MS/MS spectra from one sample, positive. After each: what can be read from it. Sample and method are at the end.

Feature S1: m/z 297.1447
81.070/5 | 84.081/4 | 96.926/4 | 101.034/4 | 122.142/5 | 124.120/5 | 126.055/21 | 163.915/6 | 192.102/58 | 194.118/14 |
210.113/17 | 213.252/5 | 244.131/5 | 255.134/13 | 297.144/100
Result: Ion C14H21N2O5+, likely [M+H]+ of C14H20N2O5; structure open. Likely class: Carboxylic acids and derivatives. (p = 0.93). Retention 2.2 min.
Peaks:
  81.070 = C6H9+
  84.081 = C5H10N+
  101.034 = C3H5N2O2+
  126.055 = C6H8NO2+
  192.102 = C11H14NO2+
  194.118 = C11H16NO2+
  210.113 = C11H16NO3+ (C3H5NO2 lost)
  255.134 = C12H19N2O4+ (C2H2O lost)
  297.144 = C14H21N2O5+ precursor
Candidates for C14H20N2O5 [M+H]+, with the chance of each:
  0.07 CC(=O)NC(CCCCn1cc(O)c(=O)cc1C)C(=O)O (in silico)
  0.05 CC(=O)NC(CCCCn1ccc(=O)c(O)c1C)C(=O)O (in silico)
  0.04 CC(=O)NC(CCCCNCC(=O)c1ccco1)C(=O)O (in silico)
  0.84 other

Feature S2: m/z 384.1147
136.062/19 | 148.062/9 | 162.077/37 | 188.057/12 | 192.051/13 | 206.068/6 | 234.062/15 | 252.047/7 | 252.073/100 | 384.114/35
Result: Neutral formula C14H17N5O8 ([M+H]+); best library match S-N6-succinyladenosine, SMILES O=C(O)CC(Nc1ncnc2c1ncn2C1OC(CO)C(O)C1O)C(=O)O. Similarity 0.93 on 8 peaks. Retention 2.1 min.
Peaks:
  136.062 = C5H6N5+ protonated adenine
  148.062 = C6H6N5+
  162.077 = C7H8N5+
  188.057 = C8H6N5O+
  192.051 = C7H6N5O2+
  206.068 = C8H8N5O2+
  234.062 = C9H8N5O3+
  252.073 = C9H10N5O4+ (piece *n1cnc2c(NC(CC(=O)O)C(=O)O)ncnc21)
  384.114 = C14H18N5O8+ precursor

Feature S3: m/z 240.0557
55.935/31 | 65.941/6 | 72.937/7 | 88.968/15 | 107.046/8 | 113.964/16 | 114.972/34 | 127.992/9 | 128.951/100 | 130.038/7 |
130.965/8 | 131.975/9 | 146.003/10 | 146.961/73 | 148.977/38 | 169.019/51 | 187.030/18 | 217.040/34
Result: Unassigned. Retention 1.9 min.

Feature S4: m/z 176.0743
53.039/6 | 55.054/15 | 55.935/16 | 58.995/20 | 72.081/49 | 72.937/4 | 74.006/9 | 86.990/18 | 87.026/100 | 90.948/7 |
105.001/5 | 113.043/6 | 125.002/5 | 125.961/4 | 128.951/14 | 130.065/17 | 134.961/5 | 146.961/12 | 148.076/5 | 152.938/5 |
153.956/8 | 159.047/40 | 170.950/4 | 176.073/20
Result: Ion C7H14NO2S+, likely [M+H]+ of C7H13NO2S; structure open. (p = 0.96). Retention 2.5 min.
Peaks:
  53.039 = C4H5+
  55.054 = C4H7+
  58.995 = C2H3S+
  72.081 = C4H10N+
  74.006 = C2H4NS+
  86.990 = C3H3OS+ (C4H11NO lost)
  87.026 = C4H7S+ (C3H7NO2 lost)
  105.001 = C3H5O2S+ (C4H9N lost)
  113.043 = C6H9S+ (CH5NO2 lost)
  159.047 = C7H11O2S+ (NH3 lost)
  176.073 = C7H14NO2S+ precursor
Candidates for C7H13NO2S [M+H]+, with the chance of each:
  0.10 2-propyl-1,3-thiazolidine-4-carboxylic acid, CCCC1NC(C(=O)O)CS1
  0.07 2-propan-2-yl-1,3-thiazolidine-4-carboxylic acid, CC(C)C1NC(C(=O)O)CS1
  0.83 other

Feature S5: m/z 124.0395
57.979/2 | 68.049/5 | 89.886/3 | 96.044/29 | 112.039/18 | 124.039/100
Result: The ion is C6H6NO2+. (p = 0.98). Retention 2.3 min.
Peaks:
  68.049 = C4H6N+ (C2O2 lost)
  96.044 = C5H6NO+ (CO lost)
  124.039 = C6H6NO2+ precursor
Candidates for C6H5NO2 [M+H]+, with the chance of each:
  0.10 5-hydroxypyridine-2-carbaldehyde, O=Cc1ccc(O)cn1
  0.04 3-hydroxypyridine-2-carbaldehyde, O=Cc1ncccc1O
  0.04 4-oxo-1H-pyridine-2-carbaldehyde, O=Cc1cc(=O)cc[nH]1
  0.04 [1,3]dioxolo[4,5-b]pyridine, c1cnc2c(c1)OCO2
  0.78 other

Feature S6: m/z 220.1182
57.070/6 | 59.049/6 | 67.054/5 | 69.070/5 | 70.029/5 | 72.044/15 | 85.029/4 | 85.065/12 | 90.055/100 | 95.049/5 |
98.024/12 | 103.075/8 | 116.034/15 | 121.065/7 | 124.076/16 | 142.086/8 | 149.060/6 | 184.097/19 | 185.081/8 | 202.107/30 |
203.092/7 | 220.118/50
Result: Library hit: pantothenic acid; C9H17NO5; [M+H]+; CC(C)(CO)C(O)C(=O)NCCC(=O)O. Retention 1.9 min.
Peaks:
  57.070 = C4H9+
  59.049 = C3H7O+
  67.054 = C5H7+
  69.070 = C5H9+
  70.029 = C3H4NO+
  72.044 = C3H6NO+
  85.065 = C5H9O+
  90.055 = C3H8NO2+
  95.049 = C6H7O+
  98.024 = C4H4NO2+
  103.075 = C5H11O2+ (piece *C(O)C(C)(C)CO)
  116.034 = C4H6NO3+ (piece *C(=O)NCCC(=O)O)
  124.076 = C7H10NO+ (C2H8O4 lost)
  142.086 = C7H12NO2+ (C2H6O3 lost)
  184.097 = C9H14NO3+ (2 H2O lost)
  202.107 = C9H16NO4+ (H2O lost)
  220.118 = C9H18NO5+ precursor

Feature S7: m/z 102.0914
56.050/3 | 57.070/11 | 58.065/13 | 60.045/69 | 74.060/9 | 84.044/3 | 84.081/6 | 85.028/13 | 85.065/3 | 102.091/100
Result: The ion is C5H12NO+. (p = 1.00). Retention 1.5 min.
Peaks:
  56.050 = C3H6N+ (C2H6O lost)
  57.070 = C4H9+ (CH3NO lost)
  58.065 = C3H8N+ (C2H4O lost)
  60.045 = C2H6NO+ (C3H6 lost)
  74.060 = C3H8NO+ (C2H4 lost)
  84.081 = C5H10N+ (H2O lost)
  85.065 = C5H9O+ (NH3 lost)
  102.091 = C5H12NO+ precursor

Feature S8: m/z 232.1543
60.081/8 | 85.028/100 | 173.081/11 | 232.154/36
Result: CAR 4:0, C11H22NO4, [M]+ (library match). Retention 2.3 min.
Peaks:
  60.081 = C3H10N+
  85.028 = C4H5O2+
  173.081 = C8H13O4+ (C3H9N lost)
  232.154 = C11H22NO4+ precursor

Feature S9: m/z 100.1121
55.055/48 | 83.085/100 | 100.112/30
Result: The ion is C6H14N+. (p = 1.00). Retention 1.4 min.
Peaks:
  55.055 = C4H7+ (C2H7N lost)
  83.085 = C6H11+ (NH3 lost)
  100.112 = C6H14N+ precursor

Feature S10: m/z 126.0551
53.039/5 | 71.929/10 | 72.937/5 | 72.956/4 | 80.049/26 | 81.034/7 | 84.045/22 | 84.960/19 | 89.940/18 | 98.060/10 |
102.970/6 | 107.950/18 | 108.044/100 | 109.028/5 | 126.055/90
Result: The ion is C6H8NO2+. (p = 1.00). Retention 2.4 min.
Peaks:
  53.039 = C4H5+ (C2H3NO2 lost)
  80.049 = C5H6N+ (CH2O2 lost)
  81.034 = C5H5O+ (CH3NO lost)
  84.045 = C4H6NO+ (C2H2O lost)
  98.060 = C5H8NO+ (CO lost)
  108.044 = C6H6NO+ (H2O lost)
  109.028 = C6H5O2+ (NH3 lost)
  126.055 = C6H8NO2+ precursor
Candidates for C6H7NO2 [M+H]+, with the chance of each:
  0.16 4-Aminocatechol, Nc1ccc(O)c(O)c1
  0.06 4-aminobenzene-1,3-diol, Nc1ccc(O)cc1O
  0.03 CC(=O)c1cc[nH]c1O (in silico)
  0.75 other

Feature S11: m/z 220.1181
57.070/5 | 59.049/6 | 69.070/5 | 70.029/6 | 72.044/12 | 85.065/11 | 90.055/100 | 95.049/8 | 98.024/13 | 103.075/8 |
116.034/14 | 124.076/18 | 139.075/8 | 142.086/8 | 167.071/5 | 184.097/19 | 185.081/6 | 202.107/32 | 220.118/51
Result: pantothenic acid, C9H17NO5, [M+H]+, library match (level 2). SMILES CC(C)(CO)C(O)C(=O)NCCC(=O)O. Retention 2.3 min.
Peaks:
  57.070 = C4H9+
  59.049 = C3H7O+
  69.070 = C5H9+
  70.029 = C3H4NO+
  72.044 = C3H6NO+
  85.065 = C5H9O+
  90.055 = C3H8NO2+
  95.049 = C6H7O+
  98.024 = C4H4NO2+
  103.075 = C5H11O2+ (piece *C(O)C(C)(C)CO)
  116.034 = C4H6NO3+ (piece *C(=O)NCCC(=O)O)
  124.076 = C7H10NO+ (C2H8O4 lost)
  142.086 = C7H12NO2+ (C2H6O3 lost)
  184.097 = C9H14NO3+ (2 H2O lost)
  202.107 = C9H16NO4+ (H2O lost)
  220.118 = C9H18NO5+ precursor

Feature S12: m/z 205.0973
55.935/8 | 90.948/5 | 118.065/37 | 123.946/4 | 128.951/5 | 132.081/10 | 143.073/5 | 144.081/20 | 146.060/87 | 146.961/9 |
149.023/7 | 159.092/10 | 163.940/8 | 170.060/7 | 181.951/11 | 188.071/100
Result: Level 2: Tryptophan | C11H12N2O2 | [M+H]+ | c1cccc2c(CC(N)C(=O)O)c[nH]c12. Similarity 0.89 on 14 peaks. Retention 2.9 min.
Peaks:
  118.065 = C8H8N+ (piece *c1c[nH]c2ccccc12)
  132.081 = C9H10N+ (piece *Cc1c[nH]c2ccccc12)
  144.081 = C10H10N+ (CH3NO2 lost)
  146.060 = C9H8NO+ (C2H5NO lost)
  159.092 = C10H11N2+ tryptophan immonium
  170.060 = C11H8NO+ (H2O + NH3 lost)
  188.071 = C11H10NO2+ (NH3 lost)

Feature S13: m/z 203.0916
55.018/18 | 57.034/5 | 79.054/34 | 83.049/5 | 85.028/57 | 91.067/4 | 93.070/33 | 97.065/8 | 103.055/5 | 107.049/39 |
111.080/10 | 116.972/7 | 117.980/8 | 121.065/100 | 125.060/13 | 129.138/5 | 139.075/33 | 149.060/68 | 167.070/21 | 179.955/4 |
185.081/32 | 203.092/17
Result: Best ion formula, uncertain: C9H15O5+. (p = 0.89). Retention 2.2 min.
Peaks:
  55.018 = C3H3O+
  57.034 = C3H5O+
  79.054 = C6H7+
  83.049 = C5H7O+
  85.028 = C4H5O2+
  93.070 = C7H9+
  97.065 = C6H9O+
  103.055 = C8H7+
  107.049 = C7H7O+ (C2H8O4 lost)
  111.080 = C7H11O+ (C2H4O4 lost)
  121.065 = C8H9O+ (CH6O4 lost)
  125.060 = C7H9O2+ (C2H6O3 lost)
  139.075 = C8H11O2+ (CH2O2 + H2O lost)
  149.060 = C9H9O2+ (3 H2O lost)
  167.070 = C9H11O3+ (2 H2O lost)
  185.081 = C9H13O4+ (H2O lost)
  203.092 = C9H15O5+ precursor

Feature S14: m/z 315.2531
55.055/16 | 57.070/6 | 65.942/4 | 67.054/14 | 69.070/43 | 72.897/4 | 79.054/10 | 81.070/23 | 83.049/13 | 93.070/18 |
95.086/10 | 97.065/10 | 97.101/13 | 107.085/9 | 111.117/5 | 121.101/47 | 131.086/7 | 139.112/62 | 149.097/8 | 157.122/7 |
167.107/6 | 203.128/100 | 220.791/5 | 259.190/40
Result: Putatively Dibutyl sebacate (C18H34O4, [M+H]+): CCCCOC(=O)CCCCCCCCC(=O)OCCCC. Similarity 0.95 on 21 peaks. Retention 1.9 min.
Peaks:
  55.055 = C4H7+
  57.070 = C4H9+ (piece *CCCC)
  67.054 = C5H7+
  69.070 = C5H9+
  79.054 = C6H7+
  81.070 = C6H9+
  83.049 = C5H7O+
  93.070 = C7H9+
  95.086 = C7H11+
  97.065 = C6H9O+
  97.101 = C7H13+
  107.085 = C8H11+
  111.117 = C8H15+
  121.101 = C9H13+
  131.086 = C10H11+
  139.112 = C9H15O+
  149.097 = C10H13O+
  157.122 = C9H17O2+ (piece *CCCCC(=O)OCCCC)
  167.107 = C10H15O2+
  203.128 = C10H19O4+
  259.190 = C14H27O4+ (piece *OC(=O)CCCCCCCCC(=O)OCCCC)

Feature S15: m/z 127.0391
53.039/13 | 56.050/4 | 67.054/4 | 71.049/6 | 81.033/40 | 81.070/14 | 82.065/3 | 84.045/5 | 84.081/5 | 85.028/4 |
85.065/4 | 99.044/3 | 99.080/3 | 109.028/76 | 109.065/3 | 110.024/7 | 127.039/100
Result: The ion is C6H7O3+. Likely class: Phenols. (p = 1.00). Retention 2.8 min.
Peaks:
  53.039 = C4H5+ (C2H2O3 lost)
  71.049 = C4H7O+ (C2O2 lost)
  81.033 = C5H5O+ (CH2O2 lost)
  85.028 = C4H5O2+ (C2H2O lost)
  99.044 = C5H7O2+ (CO lost)
  109.028 = C6H5O2+ (H2O lost)
  127.039 = C6H7O3+ precursor

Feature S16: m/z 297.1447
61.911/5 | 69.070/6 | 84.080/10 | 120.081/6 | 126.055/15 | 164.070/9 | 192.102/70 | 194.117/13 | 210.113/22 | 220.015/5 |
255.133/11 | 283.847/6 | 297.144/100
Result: Ion C14H21N2O5+, likely [M+H]+ of C14H20N2O5; structure open. (p = 0.96). Retention 1.5 min.
Peaks:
  69.070 = C5H9+
  84.080 = C5H10N+
  120.081 = C8H10N+
  126.055 = C6H8NO2+
  164.070 = C9H10NO2+
  192.102 = C11H14NO2+
  194.117 = C11H16NO2+
  210.113 = C11H16NO3+ (C3H5NO2 lost)
  255.133 = C12H19N2O4+ (C2H2O lost)
  297.144 = C14H21N2O5+ precursor
Candidates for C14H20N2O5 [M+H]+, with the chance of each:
  0.07 CC(=O)NC(CCCCn1cc(O)c(=O)cc1C)C(=O)O (in silico)
  0.05 CC(=O)NC(CCCCn1ccc(=O)c(O)c1C)C(=O)O (in silico)
  0.04 CC(=O)NC(CCCCNCC(=O)c1ccco1)C(=O)O (in silico)
  0.84 other

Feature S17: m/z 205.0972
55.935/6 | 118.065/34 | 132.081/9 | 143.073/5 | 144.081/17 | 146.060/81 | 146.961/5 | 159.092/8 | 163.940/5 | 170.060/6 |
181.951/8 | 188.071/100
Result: Level 2: Tryptophan | C11H12N2O2 | [M+H]+ | NC(Cc1c[nH]c2ccccc12)C(=O)O. Retention 2.4 min.
Peaks:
  118.065 = C8H8N+ (piece *c1c[nH]c2ccccc12)
  132.081 = C9H10N+ (piece *Cc1c[nH]c2ccccc12)
  144.081 = C10H10N+ (CH3NO2 lost)
  146.060 = C9H8NO+ (C2H5NO lost)
  159.092 = C10H11N2+ tryptophan immonium
  170.060 = C11H8NO+ (H2O + NH3 lost)
  188.071 = C11H10NO2+ (NH3 lost)

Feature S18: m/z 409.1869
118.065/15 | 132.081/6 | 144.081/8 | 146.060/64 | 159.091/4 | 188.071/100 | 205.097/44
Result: The ion is C22H25N4O4+. Likely class: Indoles and derivatives. (p = 0.99). Retention 2.8 min.
Peaks:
  118.065 = C8H8N+
  132.081 = C9H10N+
  144.081 = C10H10N+
  146.060 = C9H8NO+
  159.091 = C10H11N2+
  188.071 = C11H10NO2+
  205.097 = C11H13N2O2+
Candidates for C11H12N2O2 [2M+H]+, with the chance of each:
  0.30 Tryptophan, NC(Cc1c[nH]c2ccccc12)C(=O)O
  0.70 other

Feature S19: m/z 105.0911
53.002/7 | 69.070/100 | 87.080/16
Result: Ion C5H13O2+, likely [M+H]+ of C5H12O2; structure open. (p = 1.00). Retention 1.7 min.
Peaks:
  69.070 = C5H9+ (2 H2O lost)
  87.080 = C5H11O+ (H2O lost)
Candidates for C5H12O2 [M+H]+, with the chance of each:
  0.30 neopentyl glycol, CC(C)(CO)CO
  0.20 1,5-Pentanediol, OCCCCCO
  0.08 3-methylbutane-1,2-diol, CC(C)C(O)CO
  0.42 other

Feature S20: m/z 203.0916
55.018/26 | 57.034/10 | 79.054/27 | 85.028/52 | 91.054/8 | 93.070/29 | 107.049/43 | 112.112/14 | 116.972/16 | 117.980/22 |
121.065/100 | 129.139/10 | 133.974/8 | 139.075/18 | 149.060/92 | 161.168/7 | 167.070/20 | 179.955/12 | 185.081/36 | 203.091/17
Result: Best ion formula, uncertain: C9H15O5+. (p = 0.89). Retention 1.7 min.
Peaks:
  55.018 = C3H3O+
  57.034 = C3H5O+
  79.054 = C6H7+
  85.028 = C4H5O2+
  91.054 = C7H7+
  93.070 = C7H9+
  107.049 = C7H7O+ (C2H8O4 lost)
  121.065 = C8H9O+ (CH6O4 lost)
  139.075 = C8H11O2+ (CH2O2 + H2O lost)
  149.060 = C9H9O2+ (3 H2O lost)
  167.070 = C9H11O3+ (2 H2O lost)
  185.081 = C9H13O4+ (H2O lost)
  203.091 = C9H15O5+ precursor

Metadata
Sample origin: Mus musculus
MS platform: Q Exactive
Study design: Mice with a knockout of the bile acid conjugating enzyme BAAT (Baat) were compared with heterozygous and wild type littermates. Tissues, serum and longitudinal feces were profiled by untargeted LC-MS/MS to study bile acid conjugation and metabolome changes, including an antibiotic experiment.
Sample metadata: material: blood serum; extract: 70% methanol
Study: BAAT knockout mouse metabolome
Keywords: Mouse, bile acid, BAAT
Repository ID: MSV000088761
